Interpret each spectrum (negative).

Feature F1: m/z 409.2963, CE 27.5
[213.1497 100.0][C12H21O3- loss of C12H20O2] [195.1391 22.5][C12H19O2-] [183.1393 17.4][C11H19O2-] [409.2955 9.8][C24H41O5- precursor] [214.1533 6.7] [196.1424 1.6]
Identity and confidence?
Composition C24H41O5-; not identified further.

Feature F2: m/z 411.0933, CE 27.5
[105.0194 100.0][C3H5O4-] [89.0245 21.2][C3H5O3-] [59.0138 13.6][C2H3O2-] [153.0196 11.9][C7H5O4-] [71.0139 10.6][C3H3O2-] [99.0090 9.0][C4H3O3-] [149.0457 8.9][C5H9O5-] [125.0247 5.5][C6H5O3-] [167.0352 5.4][C8H7O4-] [73.0296 4.9][C3H5O2-] [101.0245 4.9][C4H5O3-] [75.0089 4.4][C2H3O3-] [135.0125 4.4] [72.9931 2.8] [151.0035 2.7] [191.0560 2.6] [411.0966 2.3][C18H19O11- precursor] [131.0353 2.2] [123.0451 2.0] [305.0696 1.8] [137.0243 1.6] [210.9388 1.6]
Which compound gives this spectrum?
Best ion formula, uncertain: C18H19O11-.

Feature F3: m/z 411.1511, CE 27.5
[411.1508 100.0][C16H27O12- precursor] [89.0245 78.0][C3H5O3-] [59.0138 67.6][C2H3O2-] [71.0138 48.9][C3H3O2-] [99.0089 44.9][C4H3O3-] [149.0457 32.3][C5H9O5-] [101.0245 25.4][C4H5O3-] [73.0295 20.3][C3H5O2-] [191.0562 15.8][C7H11O6-] [131.0352 13.6][C5H7O4-] [105.0192 7.9][C3H5O4-] [113.0245 6.7][C5H5O3-] [125.0245 4.9][C6H5O3-] [117.0558 4.5][C5H9O3-] [96.9599 3.5] [96.9697 3.0] [251.0772 2.9] [167.0347 2.8] [161.0458 2.6] [85.0297 2.5] [119.0352 2.4] [61.9883 2.3]
Identity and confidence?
Composition C16H27O12-; not identified further. Class: Fatty Acyls.

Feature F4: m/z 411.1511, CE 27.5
[115.0403 100.0][C5H7O3-] [71.0503 23.5][C4H7O-] [97.0296 5.8][C5H5O2-] [59.0138 5.1][C2H3O2-] [351.0245 4.7] [197.0308 4.6][C5H9O8-] [117.0561 3.8] [155.0201 3.8] [253.0577 3.2] [71.0138 3.0] [171.0514 2.9] [116.0433 2.5] [291.0225 2.5] [369.0364 2.5] [69.0346 2.1] [181.0724 2.1] [129.0412 1.9] [169.0365 1.9] [183.0878 1.8] [213.0082 1.7] [101.0247 1.5] [113.0247 1.4]
What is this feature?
Best ion formula, uncertain: C16H27O12-.

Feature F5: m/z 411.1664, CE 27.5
[279.1603 100.0][C16H23O4- loss of C4H4O5] [235.1703 18.5][C15H23O2- loss of C5H4O7] [329.1396 13.0][C19H21O5- loss of CH6O4] [280.1634 9.4] [261.1506 7.7][C16H21O3- loss of C4H6O6] [217.1597 5.9][C15H21O- loss of C5H6O8] [59.0139 4.7][C2H3O2-] [87.0088 3.5] [97.0659 2.8] [351.1102 2.5] [190.0267 2.0] [243.1384 1.9] [123.0815 1.5] [330.1427 1.5] [83.0501 1.4] [99.9259 1.4] [394.0532 1.4] [341.0098 1.3] [369.1179 1.2] [236.1713 1.1] [243.0655 1.1] [325.9860 1.1]
Identity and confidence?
Best ion formula, uncertain: C20H27O9-.
Candidates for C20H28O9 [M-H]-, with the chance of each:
Trachyspic acid, CCCCCCCCCC1=COC2(CC(C(=O)O)C(CC(=O)O)(C(=O)O)O2)C1=O: 0.34
none of these: 0.66

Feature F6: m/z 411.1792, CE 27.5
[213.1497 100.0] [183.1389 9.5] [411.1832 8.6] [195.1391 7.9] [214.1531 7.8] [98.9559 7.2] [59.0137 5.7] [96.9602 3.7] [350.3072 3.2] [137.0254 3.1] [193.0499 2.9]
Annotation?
Not annotated.

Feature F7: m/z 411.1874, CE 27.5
[59.0138 100.0][C2H3O2-] [279.1451 97.9][C12H23O7- loss of C5H8O4] [71.0139 94.2][C3H3O2-] [411.1872 87.7][C17H31O11- precursor] [101.0245 80.4][C4H5O3-] [89.0245 46.3][C3H5O3-] [85.0296 38.6][C4H5O2-] [73.0295 31.0][C3H5O2-] [113.0246 29.3][C5H5O3-] [131.0351 26.7][C5H7O4-] [161.0457 26.1][C6H9O5-] [83.0139 18.1][C4H3O2-] [149.0456 13.7][C5H9O5-] [111.0089 10.9][C5H3O3-] [99.0089 10.7][C4H3O3-] [233.0666 7.5][C9H13O7- loss of C8H18O4] [55.0188 7.4][C3H3O-] [125.0247 7.4][C6H5O3-] [280.1485 6.3] [87.0088 6.2][C3H3O3-] [57.0345 5.8][C3H5O-] [143.0352 5.3][C6H7O4-]
Which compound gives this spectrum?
Composition C17H31O11-; not identified further. Class: Fatty Acyls.

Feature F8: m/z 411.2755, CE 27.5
[83.0139 100.0][C4H3O2-] [279.2330 85.0][C18H31O2- loss of C5H8O4] [59.0138 11.0][C2H3O2-] [280.2363 8.1] [131.0352 7.3][C5H7O4-] [87.0453 4.7][C4H7O2-] [73.0295 2.7] [411.2757 2.6][C23H39O6- precursor] [84.0171 2.3] [113.0247 2.2] [149.0455 2.2] [57.0344 1.9] [55.0188 1.8] [353.1998 1.6] [95.0136 1.1] [85.0296 1.0] [326.1862 1.0]
Which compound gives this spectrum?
Level 4: C23H39O6-.

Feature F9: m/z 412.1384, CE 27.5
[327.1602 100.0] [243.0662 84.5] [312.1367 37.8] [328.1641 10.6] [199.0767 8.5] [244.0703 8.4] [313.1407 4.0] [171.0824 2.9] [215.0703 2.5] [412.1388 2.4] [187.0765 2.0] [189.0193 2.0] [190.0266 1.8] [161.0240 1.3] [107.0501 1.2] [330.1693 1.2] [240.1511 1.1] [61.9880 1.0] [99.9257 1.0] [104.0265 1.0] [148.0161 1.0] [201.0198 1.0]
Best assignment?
Unknown.

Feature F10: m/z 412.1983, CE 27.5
[59.0139 100.0][C2H3O2-] [89.0245 47.5][C3H5O3-] [160.0407 33.9][C9H6NO2-] [71.0137 32.1][C3H3O2-] [113.0247 19.8][C5H5O3-] [251.0917 17.1][C13H15O5- loss of C7H15NO3] [101.0243 16.7][C4H5O3-] [137.0973 13.6][C9H13O-] [345.2097 12.4] [105.0195 11.7][C3H5O4-] [308.0113 11.6] [61.9178 10.6]
Identity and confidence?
Composition C20H30NO8-; not identified further.

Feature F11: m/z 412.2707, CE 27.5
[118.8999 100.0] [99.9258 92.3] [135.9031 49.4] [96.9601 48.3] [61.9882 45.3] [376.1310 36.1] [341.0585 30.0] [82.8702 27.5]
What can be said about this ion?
No annotation.

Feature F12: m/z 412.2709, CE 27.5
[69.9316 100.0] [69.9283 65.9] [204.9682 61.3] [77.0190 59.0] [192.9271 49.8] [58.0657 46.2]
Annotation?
Unknown.

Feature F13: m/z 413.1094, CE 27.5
[137.0246 100.0][C7H5O3-] [413.1094 70.5][C18H21O11- precursor] [293.0880 63.4][C11H17O9- loss of C7H4O2] [93.0347 58.0][C6H5O-] [179.0352 42.1][C9H7O4-] [59.0138 29.4][C2H3O2-] [239.0560 20.9][C11H11O6- loss of C7H10O5] [113.0247 19.2][C5H5O3-] [136.0168 16.7][C7H4O3-•] [71.0139 16.5][C3H3O2-] [89.0245 14.2][C3H5O3-] [101.0244 12.1][C4H5O3-] [162.0327 10.9][C9H6O3-•] [177.0555 8.6][C10H9O3-] [151.0404 8.1][C8H7O3-] [209.0453 6.4][C10H9O5-] [69.0346 6.3][C4H5O-] [85.0295 6.0][C4H5O2-] [87.0091 5.7][C3H3O3-] [131.0352 5.7][C5H7O4-] [119.0354 5.6][C4H7O4-] [275.0779 4.9][C11H15O8- loss of C7H6O3]
What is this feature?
Likely formula C18H22O11 ([M-H]-, ion C18H21O11-).

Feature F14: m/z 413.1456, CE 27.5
[206.0950 100.0][C12H14O3-•] [207.1026 85.2][C12H15O3-] [135.0454 67.2][C8H7O2-] [189.0923 30.3][C12H13O2-] [176.0844 28.2][C11H12O2-•] [177.0923 26.2][C11H13O2-] [164.0844 14.4][C10H12O2-•] [249.1135 11.2][C14H17O4- loss of C5H8O6] [59.0138 9.5][C2H3O2-] [71.0139 9.5][C3H3O2-] [137.0246 8.2][C7H5O3-] [119.0503 8.0][C8H7O-] [147.0450 7.6][C9H7O2-] [161.0454 7.5][C6H9O5-] [113.0246 7.2][C5H5O3-] [174.0687 7.1] [93.0346 6.9][C6H5O-] [136.0527 6.9] [163.0401 6.9][C9H7O3-] [369.1561 6.9][C18H25O8- loss of CO2] [208.1066 5.8] [275.0776 5.7][C11H15O8- loss of C8H10O2]
Best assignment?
Likely formula C19H26O10 ([M-H]-, ion C19H25O10-).

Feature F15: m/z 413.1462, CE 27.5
[413.1457 100.0][C19H25O10- precursor] [161.0247 69.0][C9H5O3-] [135.0455 50.3][C8H7O2-] [179.0352 25.4][C9H7O4-] [133.0298 20.0][C8H5O2-] [134.0379 8.8][C8H6O2-•] [59.0139 7.2][C2H3O2-] [71.0139 3.5][C3H3O2-] [162.0279 3.2] [101.0246 2.7] [251.0925 2.3] [89.0245 2.0] [136.0490 1.6] [137.0244 1.5] [113.0246 1.4] [85.0298 1.2] [178.0278 1.2] [180.0387 1.1] [107.0505 1.0] [117.0349 1.0] [130.0876 1.0] [73.0295 0.8]
Which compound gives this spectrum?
Likely formula C19H26O10 ([M-H]-, ion C19H25O10-). Class: Fatty Acyls.
Candidates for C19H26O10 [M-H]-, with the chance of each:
CC(CCO)OC1OC(COC(=O)C=Cc2ccc(O)c(O)c2)C(O)C(O)C1O (in silico): 0.06
CC(O)C(C)OC1OC(COC(=O)C=Cc2ccc(O)c(O)c2)C(O)C(O)C1O (in silico): 0.05
none of these: 0.89

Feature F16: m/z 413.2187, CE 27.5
[59.0139 100.0][C2H3O2-] [413.2184 62.4][C21H33O8- precursor] [71.0139 49.9][C3H3O2-] [89.0246 45.8][C3H5O3-] [101.0246 34.5][C4H5O3-] [119.0353 21.7][C4H7O4-] [113.0247 19.3][C5H5O3-] [85.0296 12.4][C4H5O2-] [95.0140 4.2][C5H3O2-] [233.1545 3.7] [83.0140 3.3] [73.0295 2.6] [72.9932 2.4] [179.0568 2.3] [131.0349 2.2] [143.0354 2.2] [60.0172 1.9] [99.0457 1.7] [281.1772 1.7] [57.0345 1.6] [87.0092 1.5] [96.9660 1.4]
What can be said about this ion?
Likely formula C21H34O8 ([M-H]-, ion C21H33O8-). Class: Prenol lipids.

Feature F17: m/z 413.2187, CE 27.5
[59.0139 100.0][C2H3O2-] [71.0139 5.8][C3H3O2-] [101.0247 3.8] [113.0247 3.6] [371.2092 3.5] [85.0296 2.9] [263.1077 2.7] [131.0379 2.4] [89.0245 2.3] [161.0466 2.1] [73.0296 2.0] [83.0505 1.5] [307.0973 1.2] [57.0346 1.1] [119.0355 1.1] [272.1097 1.1] [290.1196 1.1]
Identity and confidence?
Likely formula C21H34O8 ([M-H]-, ion C21H33O8-).
Candidates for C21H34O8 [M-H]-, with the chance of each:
CC(=O)OC1C(OC(C)CCC2C(C)=CC(=O)CC2(C)C)OC(CO)C(O)C1O (in silico): 0.10
none of these: 0.90

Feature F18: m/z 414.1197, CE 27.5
[204.0301 100.0][C10H6NO4-] [176.0353 63.3][C9H6NO3-] [205.0370 20.0] [206.0219 14.1][C10H6O5-•] [190.9989 13.9] [192.0065 12.6] [384.1089 10.6][C20H18NO7- loss of CH2O] [202.0507 9.2][C11H8NO3-] [206.0453 8.5][C10H8NO4-] [207.0302 6.7][C10H7O5-] [145.0295 5.5][C9H5O2-] [209.0819 5.2][C11H13O4-] [146.0251 4.7] [174.0201 4.7] [161.0118 4.4] [179.0353 4.4][C9H7O4-] [163.0034 4.2] [396.1081 3.9] [161.0246 3.7] [194.0580 3.7] [371.1127 3.6] [164.0482 3.4]
What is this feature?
Best ion formula, uncertain: C21H20NO8-.

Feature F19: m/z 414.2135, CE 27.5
[59.0139 100.0][C2H3O2-] [89.0245 55.1][C3H5O3-] [71.0139 47.6][C3H3O2-] [101.0248 30.0][C4H5O3-] [119.0351 22.3][C4H7O4-] [113.0245 16.5][C5H5O3-] [371.2077 16.3][C19H31O7- loss of HNCO] [85.0297 15.4][C4H5O2-] [161.0452 12.3][C6H9O5-] [193.0136 8.4][C9H5O5-] [179.0559 8.1][C6H11O6-] [194.2220 7.8] [73.0292 7.0][C3H5O2-] [143.1619 6.3] [208.7888 6.1]
Annotation?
Composition C20H32NO8-; not identified further.

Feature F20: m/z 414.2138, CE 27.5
[59.0138 100.0][C2H3O2-] [71.0138 75.1][C3H3O2-] [89.0245 45.4][C3H5O3-] [101.0245 42.7][C4H5O3-] [113.0245 30.0][C5H5O3-] [161.0454 25.2][C6H9O5-] [85.0296 24.3][C4H5O2-] [119.0351 24.0][C4H7O4-] [73.0297 14.0][C3H5O2-] [353.1969 13.5][C19H29O6- loss of CH3NO2] [83.0139 7.3][C4H3O2-] [87.0089 6.3][C3H3O3-] [371.2093 6.3][C19H31O7- loss of HNCO] [131.0371 5.9] [55.0189 5.4][C3H3O-] [57.0344 5.3][C3H5O-] [354.0593 5.0] [99.0087 4.7][C4H3O3-] [179.0565 4.6][C6H11O6-] [95.0140 4.0][C5H3O2-] [143.0358 4.0][C6H7O4-] [125.0249 3.9]
Annotation?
Composition C20H32NO8-; not identified further.

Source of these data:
Organism listed for the study: Clematis chinensis
Instrument: Q Exactive
Dataset: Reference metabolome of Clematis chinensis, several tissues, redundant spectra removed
